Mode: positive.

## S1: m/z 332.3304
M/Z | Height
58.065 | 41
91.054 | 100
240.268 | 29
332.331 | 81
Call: Ion formula C23H42N+; adduct and structure open. Likely class: Benzene and substituted derivatives. RT = 5.6 min Collision energy 50.
Annotated peaks: m/z 58.065 C3H8N+; m/z 91.054 C7H7+; m/z 240.268 C16H34N+ loss of C7H8; m/z 332.331 C23H42N+ (precursor)

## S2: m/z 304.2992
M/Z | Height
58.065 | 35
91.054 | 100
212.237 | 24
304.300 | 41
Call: Ion formula C21H38N+; adduct and structure open. Likely class: Benzene and substituted derivatives. RT = 5.6 min Collision energy 50.
Annotated peaks: m/z 58.065 C3H8N+; m/z 91.054 C7H7+; m/z 212.237 C14H30N+ loss of C7H8; m/z 304.300 C21H38N+ (precursor)

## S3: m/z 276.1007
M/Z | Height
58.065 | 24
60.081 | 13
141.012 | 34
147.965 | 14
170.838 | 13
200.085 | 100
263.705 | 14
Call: Formula C10H17N3O4S ([M+H]+), rings plus double bonds: 4. No structure assigned. RT = 5.6 min Collision energy 50.
Annotated peaks: m/z 58.065 C3H8N+; m/z 60.081 C3H10N+; m/z 141.012 C5H5N2OS+; m/z 200.085 C8H14N3OS+ loss of C2H4O3

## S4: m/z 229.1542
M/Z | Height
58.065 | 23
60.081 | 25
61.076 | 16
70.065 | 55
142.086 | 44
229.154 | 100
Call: Likely formula C11H20N2O3 ([M+H]+, ion C11H21N2O3+). RT = 5.6 min Collision energy 50.
Annotated peaks: m/z 58.065 C3H8N+; m/z 60.081 C3H10N+; m/z 61.076 C2H9N2+; m/z 70.065 C4H8N+; m/z 142.086 C7H12NO2+ loss of C4H9NO; m/z 229.154 C11H21N2O3+ (precursor)

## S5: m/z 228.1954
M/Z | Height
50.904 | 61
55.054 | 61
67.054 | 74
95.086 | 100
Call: Ion formula C13H26NO2+; adduct and structure open. RT = 5.6 min Collision energy 50.
Annotated peaks: m/z 55.054 C4H7+; m/z 67.054 C5H7+; m/z 95.086 C7H11+

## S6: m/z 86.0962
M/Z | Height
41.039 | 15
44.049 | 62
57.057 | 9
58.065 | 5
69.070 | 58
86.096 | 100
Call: Ion formula C5H12N+; adduct and structure open. May be an in-source fragment. RT = 5.6 min Collision energy 50.
Annotated peaks: m/z 41.039 C3H5+ loss of C2H7N; m/z 44.049 C2H6N+ loss of C3H6; m/z 58.065 C3H8N+ loss of C2H4; m/z 69.070 C5H9+ loss of NH3; m/z 86.096 C5H12N+ (precursor)

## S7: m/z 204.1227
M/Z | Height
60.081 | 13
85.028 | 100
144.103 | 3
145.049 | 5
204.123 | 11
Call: Ion formula C9H18NO4+; adduct and structure open. Likely class: Carboxylic acids and derivatives. RT = 5.6 min Collision energy 50.
Annotated peaks: m/z 60.081 C3H10N+; m/z 85.028 C4H5O2+; m/z 145.049 C6H9O4+ loss of C3H9N; m/z 204.123 C9H18NO4+ (precursor)

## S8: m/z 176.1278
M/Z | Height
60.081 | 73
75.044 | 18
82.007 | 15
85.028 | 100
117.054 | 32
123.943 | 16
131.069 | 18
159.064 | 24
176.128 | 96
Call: Ion formula C8H18NO3+; adduct and structure open. RT = 5.6 min Collision energy 50.
Annotated peaks: m/z 60.081 C3H10N+; m/z 75.044 C3H7O2+; m/z 85.028 C4H5O2+ loss of C4H13NO; m/z 117.054 C5H9O3+ loss of C3H9N; m/z 176.128 C8H18NO3+ (precursor)
Possible structures for C8H18NO3 [M]+ (probability): 0.11 (3-carboxy-2-methoxypropyl)-trimethylazanium, COC(CC(=O)O)C[N+](C)(C)C; 0.04 [(2R)-2-hydroxy-4-methoxy-4-oxobutyl]-trimethylazanium, COC(=O)CC(O)C[N+](C)(C)C; 0.85 not listed

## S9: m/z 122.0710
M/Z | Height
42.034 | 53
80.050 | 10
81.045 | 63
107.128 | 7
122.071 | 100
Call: Ion formula C6H8N3+; adduct and structure open. RT = 5.6 min Collision energy 50.
Annotated peaks: m/z 42.034 C2H4N+ loss of C4H4N2; m/z 80.050 C5H6N+ loss of CH2N2; m/z 81.045 C4H5N2+ loss of C2H3N; m/z 122.071 C6H8N3+ (precursor)

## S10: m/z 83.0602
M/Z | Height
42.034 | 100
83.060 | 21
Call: Ion formula C4H7N2+; adduct and structure open. RT = 5.6 min Collision energy 50.
Annotated peaks: m/z 42.034 C2H4N+ loss of C2H3N; m/z 83.060 C4H7N2+ (precursor)

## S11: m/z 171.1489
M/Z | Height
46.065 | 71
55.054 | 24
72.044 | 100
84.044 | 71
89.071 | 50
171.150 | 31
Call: Likely formula C9H18N2O ([M+H]+, ion C9H19N2O+). Likely class: Organic carbonic acids and derivatives. RT = 5.7 min Collision energy 50.
Annotated peaks: m/z 46.065 C2H8N+; m/z 55.054 C4H7+; m/z 72.044 C3H6NO+ loss of C6H13N; m/z 84.044 C4H6NO+ loss of C5H13N; m/z 89.071 C3H9N2O+ loss of C6H10; m/z 171.150 C9H19N2O+ (precursor)

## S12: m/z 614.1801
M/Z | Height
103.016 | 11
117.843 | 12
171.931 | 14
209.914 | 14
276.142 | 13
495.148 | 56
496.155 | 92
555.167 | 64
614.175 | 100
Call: Unassigned. RT = 5.7 min Collision energy 50.

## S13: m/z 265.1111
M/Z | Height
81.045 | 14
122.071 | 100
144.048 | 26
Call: Ion formula C12H17N4OS+; adduct and structure open. Likely class: Diazines. RT = 5.7 min Collision energy 50.
Annotated peaks: m/z 81.045 C4H5N2+; m/z 122.071 C6H8N3+; m/z 144.048 C6H10NOS+

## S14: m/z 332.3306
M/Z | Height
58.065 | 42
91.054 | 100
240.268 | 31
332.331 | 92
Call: Ion formula C23H42N+; adduct and structure open. Likely class: Benzene and substituted derivatives. RT = 5.7 min Collision energy 50.
Annotated peaks: m/z 58.065 C3H8N+; m/z 91.054 C7H7+; m/z 240.268 C16H34N+ loss of C7H8; m/z 332.331 C23H42N+ (precursor)

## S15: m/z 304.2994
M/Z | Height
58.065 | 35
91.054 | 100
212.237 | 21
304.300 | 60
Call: Ion formula C21H38N+; adduct and structure open. Likely class: Benzene and substituted derivatives. RT = 5.7 min Collision energy 50.
Annotated peaks: m/z 58.065 C3H8N+; m/z 91.054 C7H7+; m/z 212.237 C14H30N+ loss of C7H8; m/z 304.300 C21H38N+ (precursor)

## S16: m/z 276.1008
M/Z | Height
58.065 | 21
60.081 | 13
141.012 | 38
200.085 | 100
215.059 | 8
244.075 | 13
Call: Best formula C10H17N3O4S as [M+H]+; not identified further. RT = 5.7 min Collision energy 50.
Annotated peaks: m/z 58.065 C3H8N+; m/z 60.081 C3H10N+; m/z 141.012 C5H5N2OS+; m/z 200.085 C8H14N3OS+ loss of C2H4O3; m/z 244.075 C9H14N3O3S+ loss of CH4O

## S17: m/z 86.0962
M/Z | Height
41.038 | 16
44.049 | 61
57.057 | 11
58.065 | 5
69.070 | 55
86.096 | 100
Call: Ion formula C5H12N+; adduct and structure open. May be an in-source fragment. RT = 5.7 min Collision energy 50.
Annotated peaks: m/z 41.038 C3H5+ loss of C2H7N; m/z 44.049 C2H6N+ loss of C3H6; m/z 58.065 C3H8N+ loss of C2H4; m/z 69.070 C5H9+ loss of NH3; m/z 86.096 C5H12N+ (precursor)

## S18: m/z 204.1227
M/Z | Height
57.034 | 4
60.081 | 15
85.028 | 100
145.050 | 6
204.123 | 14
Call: Ion formula C9H18NO4+; adduct and structure open. Likely class: Carboxylic acids and derivatives. RT = 5.7 min Collision energy 50.
Annotated peaks: m/z 60.081 C3H10N+; m/z 85.028 C4H5O2+; m/z 145.050 C6H9O4+ loss of C3H9N; m/z 204.123 C9H18NO4+ (precursor)

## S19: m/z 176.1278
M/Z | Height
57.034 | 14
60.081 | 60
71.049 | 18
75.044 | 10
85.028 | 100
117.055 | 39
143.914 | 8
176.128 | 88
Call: Ion formula C8H18NO3+; adduct and structure open. RT = 5.7 min Collision energy 50.
Annotated peaks: m/z 57.034 C3H5O+; m/z 60.081 C3H10N+; m/z 71.049 C4H7O+; m/z 75.044 C3H7O2+; m/z 85.028 C4H5O2+ loss of C4H13NO; m/z 117.055 C5H9O3+ loss of C3H9N; m/z 176.128 C8H18NO3+ (precursor)

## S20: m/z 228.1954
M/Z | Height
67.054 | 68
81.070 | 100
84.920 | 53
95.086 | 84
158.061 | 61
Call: Ion formula C13H26NO2+; adduct and structure open. RT = 5.7 min Collision energy 50.
Annotated peaks: m/z 67.054 C5H7+; m/z 81.070 C6H9+; m/z 95.086 C7H11+

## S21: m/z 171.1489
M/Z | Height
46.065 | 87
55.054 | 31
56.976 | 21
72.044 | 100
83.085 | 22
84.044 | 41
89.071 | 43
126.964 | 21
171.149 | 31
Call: 3-Cyclohexyl-1,1-dimethylurea, CN(C)C(=O)NC1CCCCC1; C9H18N2O, [M+H]+. No standard was run. Likely class: Organic carbonic acids and derivatives. RT = 5.7 min Collision energy 50.
Annotated peaks: m/z 46.065 C2H8N+; m/z 55.054 C4H7+; m/z 72.044 C3H6NO+ loss of C6H13N; m/z 83.085 C6H11+ (piece *C1CCCCC1); m/z 84.044 C4H6NO+ loss of C5H13N; m/z 89.071 C3H9N2O+ loss of C6H10; m/z 171.149 C9H19N2O+ (precursor)
Possible structures for C9H18N2O [M+H]+ (probability): 0.90 3-Cyclohexyl-1,1-dimethylurea, CN(C)C(=O)NC1CCCCC1; 0.10 not listed

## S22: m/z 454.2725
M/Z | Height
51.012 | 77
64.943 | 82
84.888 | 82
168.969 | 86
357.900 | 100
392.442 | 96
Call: No annotation. RT = 5.7 min Collision energy 50.

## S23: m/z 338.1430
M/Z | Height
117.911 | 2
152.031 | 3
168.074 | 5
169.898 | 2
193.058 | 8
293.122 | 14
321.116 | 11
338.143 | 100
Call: Likely formula C12H21N5O5 ([M+Na]+, ion C12H21N5NaO5+). RT = 5.7 min Collision energy 50.
Annotated peaks: m/z 168.074 C5H11N3NaO2+; m/z 193.058 C7H10N2NaO3+; m/z 293.122 C11H18N4NaO4+ loss of CH3NO; m/z 321.116 C12H18N4NaO5+ loss of NH3; m/z 338.143 C12H21N5NaO5+ (precursor)
Possible structures for C12H21N5O5 [M+Na]+ (probability): 0.38 N2-Acetyl-glutaminyl-glutamamide, CC(=O)NC(CCC(N)=O)C(=O)NC(CCC(N)=O)C(N)=O; 0.62 not listed

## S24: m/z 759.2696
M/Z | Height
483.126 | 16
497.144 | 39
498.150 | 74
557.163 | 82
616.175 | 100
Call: No annotation. RT = 5.7 min Collision energy 50.

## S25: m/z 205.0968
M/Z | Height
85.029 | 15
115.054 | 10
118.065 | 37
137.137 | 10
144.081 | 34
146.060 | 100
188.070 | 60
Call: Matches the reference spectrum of Tryptophan. Formula C11H12N2O2, ion [M+H]+, structure NC(Cc1c[nH]c2ccccc12)C(=O)O. The isomer O=C(O)CNCc1c[nH]c2ccccc12 fits about as well. Belongs to Organoheterocyclic compounds / Indoles and derivatives. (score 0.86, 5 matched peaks). RT = 5.8 min Collision energy 50.
Annotated peaks: m/z 115.054 C9H7+ loss of C2H6N2O2; m/z 118.065 C8H8N+ loss of C3H5NO2; m/z 144.081 C10H10N+ loss of CH3NO2; m/z 146.060 C9H8NO+ loss of C2H5NO; m/z 188.070 C11H10NO2+ loss of NH3

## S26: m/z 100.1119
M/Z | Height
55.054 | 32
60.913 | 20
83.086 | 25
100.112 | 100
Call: Ion formula C6H14N+; adduct and structure open. RT = 5.8 min Collision energy 50.
Annotated peaks: m/z 55.054 C4H7+ loss of C2H7N; m/z 83.086 C6H11+ loss of NH3; m/z 100.112 C6H14N+ (precursor)

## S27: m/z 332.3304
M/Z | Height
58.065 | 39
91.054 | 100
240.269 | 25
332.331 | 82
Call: Ion formula C23H42N+; adduct and structure open. Likely class: Benzene and substituted derivatives. RT = 5.8 min Collision energy 50.
Annotated peaks: m/z 58.065 C3H8N+; m/z 91.054 C7H7+; m/z 240.269 C16H34N+ loss of C7H8; m/z 332.331 C23H42N+ (precursor)

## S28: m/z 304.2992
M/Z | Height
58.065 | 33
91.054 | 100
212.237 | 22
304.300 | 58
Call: Benzododecinium, CCCCCCCCCCCC[N+](C)(C)Cc1ccccc1 or a close isomer (C21H38N, [M]+). Likely class: Benzene and substituted derivatives. RT = 5.8 min Collision energy 50.
Annotated peaks: m/z 58.065 C3H8N+; m/z 91.054 C7H7+; m/z 212.237 C14H30N+ loss of C7H8; m/z 304.300 C21H38N+ (precursor)
Possible structures for C21H38N [M]+ (probability): 0.97 Benzododecinium, CCCCCCCCCCCC[N+](C)(C)Cc1ccccc1; 0.03 not listed

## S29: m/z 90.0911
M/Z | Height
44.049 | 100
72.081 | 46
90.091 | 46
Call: Likely formula C4H11NO ([M+H]+, ion C4H12NO+). Likely class: Organonitrogen compounds. RT = 5.8 min Collision energy 50.
Annotated peaks: m/z 44.049 C2H6N+ loss of C2H6O; m/z 72.081 C4H10N+ loss of H2O; m/z 90.091 C4H12NO+ (precursor)
Possible structures for C4H11NO [M+H]+ (probability): 0.27 2-(ethylamino)ethanol, CCNCCO; 0.25 Dimethylethanolamine, CN(C)CCO; 0.05 3-(methylamino)propan-1-ol, CNCCCO; 0.43 not listed

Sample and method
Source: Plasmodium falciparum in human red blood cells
Mass spectrometer: Thermo Orbitrap Exploris 240
Time: 8 h
Strain: PfD7-GFP
Material: red blood cells
Dose: 41 µM
Health: infected
Sample: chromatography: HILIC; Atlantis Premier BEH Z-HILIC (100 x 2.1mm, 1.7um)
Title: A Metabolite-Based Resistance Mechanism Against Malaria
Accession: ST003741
